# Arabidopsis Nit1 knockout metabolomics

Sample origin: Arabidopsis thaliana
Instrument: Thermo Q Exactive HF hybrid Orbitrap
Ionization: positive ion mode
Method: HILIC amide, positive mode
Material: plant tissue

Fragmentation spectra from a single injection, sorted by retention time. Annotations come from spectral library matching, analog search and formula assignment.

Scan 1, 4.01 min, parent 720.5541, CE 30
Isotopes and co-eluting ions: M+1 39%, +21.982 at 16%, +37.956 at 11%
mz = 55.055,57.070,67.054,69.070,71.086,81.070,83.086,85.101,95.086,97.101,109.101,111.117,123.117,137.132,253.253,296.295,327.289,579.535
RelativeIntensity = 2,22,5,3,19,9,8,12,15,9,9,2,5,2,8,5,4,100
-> [M+H]+ of PE 34:0, C39H78NO8P (rule-based lipid annotation).
Peak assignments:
57.070: C4H9+
67.054: C5H7+
71.086: C5H11+
81.070: C6H9+
83.086: C6H11+
85.101: C6H13+
95.086: C7H11+
97.101: C7H13+
109.101: C8H13+
123.117: C9H15+
253.253: C17H33O+
296.295: C19H38NO+
579.535: C37H71O4+

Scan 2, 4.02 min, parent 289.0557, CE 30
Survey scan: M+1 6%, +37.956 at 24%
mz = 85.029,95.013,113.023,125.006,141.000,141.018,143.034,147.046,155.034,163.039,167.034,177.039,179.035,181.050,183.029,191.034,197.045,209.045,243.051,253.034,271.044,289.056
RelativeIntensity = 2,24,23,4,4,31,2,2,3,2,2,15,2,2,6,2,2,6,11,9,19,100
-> C11H13O9+; most likely C11H12O9 as [M+H]+. No structure assigned.
Peak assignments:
85.029: C4H5O2+
95.013: C5H3O2+
113.023: C5H5O3+
141.018: C6H5O4+
143.034: C6H7O4+
155.034: C7H7O4+
163.039: C9H7O3+
167.034: C8H7O4+
177.039: C6H9O6+
179.035: C9H7O4+
181.050: C9H9O4+
183.029: C8H7O5+
191.034: C10H7O4+ (CH6O5 lost)
197.045: C9H9O5+ (C2H4O4 lost)
209.045: C10H9O5+ (CH4O4 lost)
253.034: C11H9O7+ (2 H2O lost)
271.044: C11H11O8+ (H2O lost)
289.056: precursor

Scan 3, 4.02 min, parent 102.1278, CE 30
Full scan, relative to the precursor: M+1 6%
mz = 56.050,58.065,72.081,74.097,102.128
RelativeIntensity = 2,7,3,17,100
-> C6H16N+; most likely C6H15N as [M+H]+. No structure assigned.
Peak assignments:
58.065: C3H8N+ (C3H8 lost)
72.081: C4H10N+ (C2H6 lost)
74.097: C4H12N+ (C2H4 lost)
102.128: precursor
Candidates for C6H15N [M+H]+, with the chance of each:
Triethylamine, CCN(CC)CC, p=45%
other, p=55%

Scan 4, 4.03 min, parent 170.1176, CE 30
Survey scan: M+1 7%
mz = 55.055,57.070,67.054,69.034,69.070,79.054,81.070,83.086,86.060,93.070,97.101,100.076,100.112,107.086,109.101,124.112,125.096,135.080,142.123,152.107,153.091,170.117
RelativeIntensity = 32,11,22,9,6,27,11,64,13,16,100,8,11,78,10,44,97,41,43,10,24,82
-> Composition C9H16NO2+; not identified further.
Peak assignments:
55.055: C4H7+
57.070: C4H9+
67.054: C5H7+
69.034: C4H5O+
69.070: C5H9+
79.054: C6H7+ (C3H9NO2 lost)
81.070: C6H9+ (C3H7NO2 lost)
83.086: C6H11+ (C3H5NO2 lost)
86.060: C4H8NO+ (C5H8O lost)
93.070: C7H9+ (C2H7NO2 lost)
97.101: C7H13+ (C2H3NO2 lost)
100.076: C5H10NO+ (C4H6O lost)
100.112: C6H14N+ (C3H2O2 lost)
107.086: C8H11+ (CH5NO2 lost)
109.101: C8H13+ (CH3NO2 lost)
124.112: C8H14N+ (CH2O2 lost)
125.096: C8H13O+ (CH3NO lost)
135.080: C9H11O+ (H2O + NH3 lost)
142.123: C8H16NO+ (CO lost)
152.107: C9H14NO+ (H2O lost)
153.091: C9H13O2+ (NH3 lost)
170.117: precursor

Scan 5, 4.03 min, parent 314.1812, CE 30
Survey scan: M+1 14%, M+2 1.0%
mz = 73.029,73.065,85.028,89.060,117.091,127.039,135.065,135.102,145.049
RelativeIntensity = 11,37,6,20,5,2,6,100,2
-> Composition C12H28NO8+; not identified further. Class: Organooxygen compounds.
Peak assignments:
73.029: C3H5O2+
73.065: C4H9O+
85.028: C4H5O2+
89.060: C4H9O2+
117.091: C6H13O2+
135.065: C5H11O4+
135.102: C6H15O3+

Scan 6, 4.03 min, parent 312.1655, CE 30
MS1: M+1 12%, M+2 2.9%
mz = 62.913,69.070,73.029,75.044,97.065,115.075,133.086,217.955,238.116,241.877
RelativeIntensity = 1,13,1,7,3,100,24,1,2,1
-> Composition C12H26NO8+; not identified further.
Peak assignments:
69.070: C5H9+
75.044: C3H7O2+
115.075: C6H11O2+
133.086: C6H13O3+

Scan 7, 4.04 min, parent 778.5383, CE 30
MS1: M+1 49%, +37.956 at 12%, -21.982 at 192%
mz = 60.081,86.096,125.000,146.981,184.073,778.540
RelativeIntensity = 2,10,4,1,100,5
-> C44H77NO8P+; most likely C44H76NO8P as [M+H]+. No structure assigned. Class: Glycerophospholipids.
Peak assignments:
86.096: C5H12N+
125.000: C2H6O4P+
184.073: C5H15NO4P+
778.540: precursor

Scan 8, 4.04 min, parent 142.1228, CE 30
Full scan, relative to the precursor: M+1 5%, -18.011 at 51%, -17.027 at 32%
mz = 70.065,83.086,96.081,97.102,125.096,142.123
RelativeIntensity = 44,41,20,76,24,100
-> Composition C8H16NO+; not identified further.
Peak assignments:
70.065: C4H8N+ (C4H8O lost)
83.086: C6H11+ (C2H5NO lost)
96.081: C6H10N+ (C2H6O lost)
97.102: C7H13+ (CH3NO lost)
125.096: C8H13O+ (NH3 lost)
142.123: precursor

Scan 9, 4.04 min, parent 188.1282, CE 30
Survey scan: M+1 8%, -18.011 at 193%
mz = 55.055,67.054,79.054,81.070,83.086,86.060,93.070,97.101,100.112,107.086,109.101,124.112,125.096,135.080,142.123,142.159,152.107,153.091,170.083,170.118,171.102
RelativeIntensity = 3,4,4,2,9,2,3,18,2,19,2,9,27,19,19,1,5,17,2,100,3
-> C9H18NO3+; most likely C9H17NO3 as [M+H]+. No structure assigned.
Peak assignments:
83.086: C6H11+
97.101: C7H13+ (C2H5NO3 lost)
107.086: C8H11+ (CH7NO3 lost)
124.112: C8H14N+ (CH2O2 + H2O lost)
125.096: C8H13O+ (CH5NO2 lost)
135.080: C9H11O+ (2 H2O + NH3 lost)
142.123: C8H16NO+ (CH2O2 lost)
152.107: C9H14NO+ (2 H2O lost)
153.091: C9H13O2+ (H2O + NH3 lost)
170.118: C9H16NO2+ (H2O lost)
Candidates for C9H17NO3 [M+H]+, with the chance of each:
9-amino-9-oxononanoic acid, NC(=O)CCCCCCCC(=O)O, p=35%
8-amino-7-oxononanoic acid, CC(N)C(=O)CCCCCC(=O)O, p=7%
8-amino-2-methyl-8-oxooctanoic acid, CC(CCCCCC(N)=O)C(=O)O, p=5%
other, p=53%

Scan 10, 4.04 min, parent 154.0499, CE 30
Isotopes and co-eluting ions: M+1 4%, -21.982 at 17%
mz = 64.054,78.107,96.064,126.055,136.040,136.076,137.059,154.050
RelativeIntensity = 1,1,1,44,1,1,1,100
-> C7H8NO3+; most likely C7H7NO3 as [M+H]+. No structure assigned. Class: Pyridines and derivatives.
Peak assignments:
126.055: C6H8NO2+ (CO lost)
154.050: precursor

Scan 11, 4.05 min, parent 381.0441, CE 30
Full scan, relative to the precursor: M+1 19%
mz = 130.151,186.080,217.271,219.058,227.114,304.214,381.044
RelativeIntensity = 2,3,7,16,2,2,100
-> Not annotated.

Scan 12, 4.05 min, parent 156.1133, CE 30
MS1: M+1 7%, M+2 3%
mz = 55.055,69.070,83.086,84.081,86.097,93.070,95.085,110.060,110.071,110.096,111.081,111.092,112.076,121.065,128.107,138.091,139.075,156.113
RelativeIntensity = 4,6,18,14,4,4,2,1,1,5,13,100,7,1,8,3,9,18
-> C7H14N3O+; most likely C7H13N3O as [M+H]+. No structure assigned. Class: Carboxylic acids and derivatives.
Peak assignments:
55.055: C4H7+
69.070: C5H9+ (C2H5N3O lost)
83.086: C6H11+ (CH3N3O lost)
84.081: C5H10N+ (C2H4N2O lost)
111.092: C6H11N2+ (CH3NO lost)
112.076: C6H10NO+ (CH4N2 lost)
156.113: precursor

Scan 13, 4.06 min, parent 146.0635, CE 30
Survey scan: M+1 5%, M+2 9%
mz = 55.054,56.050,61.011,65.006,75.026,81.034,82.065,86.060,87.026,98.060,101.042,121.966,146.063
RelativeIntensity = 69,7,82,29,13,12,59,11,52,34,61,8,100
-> Composition C6H12NOS+; not identified further. Class: Sulfoxides.
Peak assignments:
55.054: C4H7+ (C2H5NOS lost)
56.050: C3H6N+ (C3H6OS lost)
61.011: C2H5S+ (C4H7NO lost)
65.006: CH5OS+ (C5H7N lost)
75.026: C3H7S+ (C3H5NO lost)
81.034: C5H5O+ (CH7NS lost)
82.065: C5H8N+ (CH4OS lost)
86.060: C4H8NO+ (C2H4S lost)
87.026: C4H7S+ (C2H5NO lost)
98.060: C5H8NO+ (CH4S lost)
101.042: C5H9S+ (CH3NO lost)
146.063: precursor

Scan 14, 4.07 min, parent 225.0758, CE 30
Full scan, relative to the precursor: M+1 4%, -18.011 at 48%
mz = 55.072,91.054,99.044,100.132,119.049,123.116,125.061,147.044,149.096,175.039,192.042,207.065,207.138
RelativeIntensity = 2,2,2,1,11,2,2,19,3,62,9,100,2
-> Sinapic acid, C11H12O5, [M+H]+, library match (level 2). SMILES c1(OC)cc(C=CC(=O)O)cc(OC)c1O.
Peak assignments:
91.054: C7H7+ benzyl/tropylium
119.049: C8H7O+
147.044: C9H7O2+ coumaroyl acylium
175.039: C10H7O3+ (CH6O2 lost)
207.065: C11H11O4+ (H2O lost)

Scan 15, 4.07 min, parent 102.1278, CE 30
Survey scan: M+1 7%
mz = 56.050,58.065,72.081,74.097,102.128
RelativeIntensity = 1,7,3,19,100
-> C6H16N+; most likely C6H15N as [M+H]+. No structure assigned. Class: Organonitrogen compounds.
Peak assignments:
58.065: C3H8N+ (C3H8 lost)
72.081: C4H10N+ (C2H6 lost)
74.097: C4H12N+ (C2H4 lost)
102.128: precursor
Candidates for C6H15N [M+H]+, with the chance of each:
Triethylamine, CCN(CC)CC, p=45%
other, p=55%

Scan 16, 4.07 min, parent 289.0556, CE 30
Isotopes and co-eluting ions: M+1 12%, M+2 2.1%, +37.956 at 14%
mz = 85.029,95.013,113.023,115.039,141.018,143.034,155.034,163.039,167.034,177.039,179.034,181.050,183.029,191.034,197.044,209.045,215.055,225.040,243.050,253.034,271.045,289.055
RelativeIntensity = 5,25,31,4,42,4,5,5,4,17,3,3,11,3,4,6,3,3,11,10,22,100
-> C11H13O9+; most likely C11H12O9 as [M+H]+. No structure assigned.
Peak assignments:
85.029: C4H5O2+
95.013: C5H3O2+
113.023: C5H5O3+
115.039: C5H7O3+
141.018: C6H5O4+
143.034: C6H7O4+
155.034: C7H7O4+
163.039: C9H7O3+
167.034: C8H7O4+
177.039: C6H9O6+
179.034: C9H7O4+
181.050: C9H9O4+
183.029: C8H7O5+
191.034: C10H7O4+ (CH6O5 lost)
197.044: C9H9O5+ (C2H4O4 lost)
209.045: C10H9O5+ (CH4O4 lost)
215.055: C9H11O6+ (C2H2O3 lost)
225.040: C10H9O6+ (CH2O2 + H2O lost)
243.050: C10H11O7+ (CH2O2 lost)
253.034: C11H9O7+ (2 H2O lost)
271.045: C11H11O8+ (H2O lost)
289.055: precursor

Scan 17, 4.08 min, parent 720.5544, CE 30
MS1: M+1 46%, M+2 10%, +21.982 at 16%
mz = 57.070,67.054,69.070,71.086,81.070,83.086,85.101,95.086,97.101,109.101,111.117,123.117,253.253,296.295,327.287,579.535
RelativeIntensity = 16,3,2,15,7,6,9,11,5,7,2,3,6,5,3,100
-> Fragments are those of a phosphatidylethanolamine. Mass fits PE 34:0, C39H78NO8P, as [M+H]+.
Peak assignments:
57.070: C4H9+
71.086: C5H11+
81.070: C6H9+
83.086: C6H11+
85.101: C6H13+
95.086: C7H11+
97.101: C7H13+
109.101: C8H13+
253.253: C17H33O+
296.295: C19H38NO+
579.535: C37H71O4+

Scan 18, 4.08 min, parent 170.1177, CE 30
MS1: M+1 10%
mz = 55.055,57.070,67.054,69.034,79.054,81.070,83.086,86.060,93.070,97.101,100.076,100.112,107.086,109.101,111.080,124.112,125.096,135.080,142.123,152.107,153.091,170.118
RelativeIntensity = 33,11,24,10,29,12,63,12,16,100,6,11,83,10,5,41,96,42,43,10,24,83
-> Composition C9H16NO2+; not identified further.
Peak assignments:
55.055: C4H7+
57.070: C4H9+
67.054: C5H7+
69.034: C4H5O+
79.054: C6H7+ (C3H9NO2 lost)
81.070: C6H9+ (C3H7NO2 lost)
83.086: C6H11+ (C3H5NO2 lost)
86.060: C4H8NO+ (C5H8O lost)
93.070: C7H9+ (C2H7NO2 lost)
97.101: C7H13+ (C2H3NO2 lost)
100.076: C5H10NO+ (C4H6O lost)
100.112: C6H14N+ (C3H2O2 lost)
107.086: C8H11+ (CH5NO2 lost)
109.101: C8H13+ (CH3NO2 lost)
111.080: C7H11O+ (C2H5NO lost)
124.112: C8H14N+ (CH2O2 lost)
125.096: C8H13O+ (CH3NO lost)
135.080: C9H11O+ (H2O + NH3 lost)
142.123: C8H16NO+ (CO lost)
152.107: C9H14NO+ (H2O lost)
153.091: C9H13O2+ (NH3 lost)
170.118: precursor

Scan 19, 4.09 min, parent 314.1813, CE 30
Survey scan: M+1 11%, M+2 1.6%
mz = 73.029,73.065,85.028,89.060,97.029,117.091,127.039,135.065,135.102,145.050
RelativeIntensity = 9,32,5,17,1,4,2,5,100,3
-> Composition C12H28NO8+; not identified further.
Peak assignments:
73.029: C3H5O2+
73.065: C4H9O+
85.028: C4H5O2+
89.060: C4H9O2+
135.065: C5H11O4+
135.102: C6H15O3+

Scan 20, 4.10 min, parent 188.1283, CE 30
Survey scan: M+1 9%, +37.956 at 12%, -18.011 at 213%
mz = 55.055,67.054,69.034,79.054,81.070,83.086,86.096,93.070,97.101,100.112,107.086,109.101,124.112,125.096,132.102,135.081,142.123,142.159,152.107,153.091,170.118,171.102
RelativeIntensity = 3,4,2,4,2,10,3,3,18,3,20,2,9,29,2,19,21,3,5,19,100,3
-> C9H18NO3+; most likely C9H17NO3 as [M+H]+. No structure assigned.
Peak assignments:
83.086: C6H11+
97.101: C7H13+ (C2H5NO3 lost)
107.086: C8H11+ (CH7NO3 lost)
124.112: C8H14N+ (CH2O2 + H2O lost)
125.096: C8H13O+ (CH5NO2 lost)
135.081: C9H11O+ (2 H2O + NH3 lost)
142.123: C8H16NO+ (CH2O2 lost)
152.107: C9H14NO+ (2 H2O lost)
153.091: C9H13O2+ (H2O + NH3 lost)
170.118: C9H16NO2+ (H2O lost)
Candidates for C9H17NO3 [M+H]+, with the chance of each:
9-amino-9-oxononanoic acid, NC(=O)CCCCCCCC(=O)O, p=35%
8-amino-7-oxononanoic acid, CC(N)C(=O)CCCCCC(=O)O, p=7%
8-amino-2-methyl-8-oxooctanoic acid, CC(CCCCCC(N)=O)C(=O)O, p=5%
other, p=53%
